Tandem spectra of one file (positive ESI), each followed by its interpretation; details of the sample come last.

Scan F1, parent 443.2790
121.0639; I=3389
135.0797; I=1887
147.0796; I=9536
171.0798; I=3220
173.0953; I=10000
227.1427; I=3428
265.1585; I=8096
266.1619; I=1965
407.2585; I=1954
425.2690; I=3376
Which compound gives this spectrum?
Composition C27H39O5+; not identified further. Likely class: Steroids and steroid derivatives. Confidence 0.98. It comes off at 4.2 min.
Assigned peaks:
- 121.0639 = C8H9O+
- 135.0797 = C9H11O+
- 147.0796 = C10H11O+
- 171.0798 = C12H11O+
- 173.0953 = C12H13O+
- 227.1427 = C16H19O+
- 265.1585 = C19H21O+
- 407.2585 = C27H35O3+
- 425.2690 = C27H37O4+

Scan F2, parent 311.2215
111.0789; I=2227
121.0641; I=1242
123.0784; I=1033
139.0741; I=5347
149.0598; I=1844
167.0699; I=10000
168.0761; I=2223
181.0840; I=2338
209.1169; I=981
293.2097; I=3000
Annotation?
Composition C18H31O4+; not identified further. Confidence 1.00. It comes off at 4.3 min.
Assigned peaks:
- 111.0789 = C7H11O+
- 121.0641 = C8H9O+
- 139.0741 = C8H11O2+
- 149.0598 = C9H9O2+
- 167.0699 = C9H11O3+
- 209.1169 = C12H17O3+
- 293.2097 = C18H29O3+

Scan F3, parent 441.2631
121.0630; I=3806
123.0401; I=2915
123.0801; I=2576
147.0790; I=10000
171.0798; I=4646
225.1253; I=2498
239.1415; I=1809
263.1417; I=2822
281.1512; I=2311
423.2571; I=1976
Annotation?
Composition C27H37O5+; not identified further. Likely class: Steroids and steroid derivatives. Confidence 0.91. It comes off at 4.4 min.
Assigned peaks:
- 147.0790 = C10H11O+
- 171.0798 = C12H11O+
- 225.1253 = C16H17O+
- 239.1415 = C17H19O+
- 263.1417 = C19H19O+
- 281.1512 = C19H21O2+

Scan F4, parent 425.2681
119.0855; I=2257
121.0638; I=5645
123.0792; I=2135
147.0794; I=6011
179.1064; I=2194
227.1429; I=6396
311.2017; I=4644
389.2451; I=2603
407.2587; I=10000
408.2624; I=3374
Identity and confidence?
Composition C27H37O4+; not identified further. Confidence 0.93. It comes off at 4.5 min.
Assigned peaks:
- 119.0855 = C9H11+
- 121.0638 = C8H9O+
- 147.0794 = C10H11O+
- 179.1064 = C11H15O2+
- 227.1429 = C16H19O+
- 389.2451 = C27H33O2+
- 407.2587 = C27H35O3+

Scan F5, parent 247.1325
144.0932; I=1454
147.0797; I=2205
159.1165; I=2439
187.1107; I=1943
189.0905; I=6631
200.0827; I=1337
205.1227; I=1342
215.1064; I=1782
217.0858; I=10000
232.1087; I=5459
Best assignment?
Composition C15H19O3+; not identified further. Confidence 1.00. It comes off at 4.6 min.
Assigned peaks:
- 144.0932 = C11H12+•
- 147.0797 = C10H11O+
- 159.1165 = C12H15+
- 187.1107 = C13H15O+
- 189.0905 = C12H13O2+
- 200.0827 = C13H12O2+•
- 205.1227 = C13H17O2+
- 215.1064 = C14H15O2+
- 217.0858 = C13H13O3+
- 232.1087 = C14H16O3+•

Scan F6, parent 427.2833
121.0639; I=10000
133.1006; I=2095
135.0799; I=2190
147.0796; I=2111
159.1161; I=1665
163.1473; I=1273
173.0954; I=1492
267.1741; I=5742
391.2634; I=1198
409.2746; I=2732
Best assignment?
Likely formula C27H38O4 ([M+H]+, ion C27H39O4+). Likely class: Steroids and steroid derivatives. Confidence 0.94. It comes off at 4.7 min.
Assigned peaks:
- 121.0639 = C8H9O+
- 133.1006 = C10H13+
- 135.0799 = C9H11O+
- 147.0796 = C10H11O+
- 159.1161 = C12H15+
- 163.1473 = C12H19+
- 173.0954 = C12H13O+
- 267.1741 = C19H23O+
- 391.2634 = C27H35O2+
- 409.2746 = C27H37O3+

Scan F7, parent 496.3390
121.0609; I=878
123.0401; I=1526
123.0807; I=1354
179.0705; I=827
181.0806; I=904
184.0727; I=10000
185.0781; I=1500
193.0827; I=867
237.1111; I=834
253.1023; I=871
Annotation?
Composition C24H51NO7P+; not identified further. Confidence 0.96. It comes off at 4.9 min.
Assigned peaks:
- 179.0705 = C10H11O3+
- 184.0727 = C5H15NO4P+

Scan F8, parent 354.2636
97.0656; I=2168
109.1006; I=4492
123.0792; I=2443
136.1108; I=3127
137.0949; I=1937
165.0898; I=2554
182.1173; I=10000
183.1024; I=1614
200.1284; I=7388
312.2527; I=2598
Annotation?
Composition C20H36NO4+; not identified further. Confidence 1.00. It comes off at 5.1 min.
Assigned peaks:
- 109.1006 = C8H13+
- 136.1108 = C9H14N+
- 137.0949 = C9H13O+
- 165.0898 = C10H13O2+
- 182.1173 = C10H16NO2+
- 183.1024 = C13H13N+•
- 200.1284 = C10H18NO3+
- 312.2527 = C18H34NO3+

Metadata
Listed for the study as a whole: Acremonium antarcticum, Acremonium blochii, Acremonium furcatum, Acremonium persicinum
MS platform: impact HD
Preparation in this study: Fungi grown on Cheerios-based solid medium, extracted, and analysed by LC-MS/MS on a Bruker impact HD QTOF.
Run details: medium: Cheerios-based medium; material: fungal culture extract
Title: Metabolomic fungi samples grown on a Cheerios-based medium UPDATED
Keywords: Metabolomic, fungi, Microbes, Cheerios
